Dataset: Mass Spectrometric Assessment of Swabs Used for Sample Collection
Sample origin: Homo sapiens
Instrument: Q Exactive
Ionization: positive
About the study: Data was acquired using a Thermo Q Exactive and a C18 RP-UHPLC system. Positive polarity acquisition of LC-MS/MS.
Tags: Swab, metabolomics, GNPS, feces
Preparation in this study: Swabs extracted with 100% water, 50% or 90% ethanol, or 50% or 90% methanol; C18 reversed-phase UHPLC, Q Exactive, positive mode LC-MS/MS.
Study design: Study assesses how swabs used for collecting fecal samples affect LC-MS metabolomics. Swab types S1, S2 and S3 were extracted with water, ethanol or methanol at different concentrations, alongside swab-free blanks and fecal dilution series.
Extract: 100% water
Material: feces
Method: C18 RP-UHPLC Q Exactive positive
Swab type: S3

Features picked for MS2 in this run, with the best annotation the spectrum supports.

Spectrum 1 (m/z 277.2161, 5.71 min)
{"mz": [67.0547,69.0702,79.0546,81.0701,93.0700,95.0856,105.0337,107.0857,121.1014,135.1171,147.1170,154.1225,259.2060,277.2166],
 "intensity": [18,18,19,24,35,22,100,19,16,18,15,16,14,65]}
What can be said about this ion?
Composition C18H29O2+; not identified further.
Fragment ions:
- 67.0547 = C5H7+
- 69.0702 = C5H9+
- 79.0546 = C6H7+
- 81.0701 = C6H9+
- 93.0700 = C7H9+
- 95.0856 = C7H11+
- 105.0337 = C7H5O+
- 107.0857 = C8H11+
- 121.1014 = C9H13+
- 135.1171 = C10H15+
- 147.1170 = C11H15+
- 259.2060 = C18H27O+
- 277.2166 = C18H29O2+ precursor

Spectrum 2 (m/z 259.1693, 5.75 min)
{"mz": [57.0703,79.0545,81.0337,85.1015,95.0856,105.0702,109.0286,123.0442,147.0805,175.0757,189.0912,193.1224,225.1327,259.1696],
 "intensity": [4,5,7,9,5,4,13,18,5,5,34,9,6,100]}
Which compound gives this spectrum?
Composition C17H23O2+; not identified further.
Fragment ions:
- 57.0703 = C4H9+
- 79.0545 = C6H7+
- 81.0337 = C5H5O+
- 85.1015 = C6H13+
- 95.0856 = C7H11+
- 105.0702 = C8H9+
- 109.0286 = C6H5O2+
- 123.0442 = C7H7O2+
- 147.0805 = C10H11O+
- 175.0757 = C11H11O2+
- 189.0912 = C12H13O2+
- 193.1224 = C12H17O2+
- 259.1696 = C17H23O2+ precursor

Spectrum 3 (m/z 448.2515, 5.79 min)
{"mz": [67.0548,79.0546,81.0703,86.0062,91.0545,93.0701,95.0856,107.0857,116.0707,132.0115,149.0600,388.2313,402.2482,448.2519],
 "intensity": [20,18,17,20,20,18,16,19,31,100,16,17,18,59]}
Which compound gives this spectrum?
Level 4: C25H37NO4S | [M+H]+.
Fragment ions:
- 67.0548 = C5H7+
- 79.0546 = C6H7+
- 81.0703 = C6H9+
- 86.0062 = C3H4NS+
- 91.0545 = C7H7+
- 93.0701 = C7H9+
- 95.0856 = C7H11+
- 107.0857 = C8H11+
- 116.0707 = C5H10NO2+
- 132.0115 = C4H6NO2S+
- 149.0600 = C9H9O2+
- 388.2313 = C23H34NO2S+
- 402.2482 = C24H36NO2S+
- 448.2519 = C25H38NO4S+ precursor
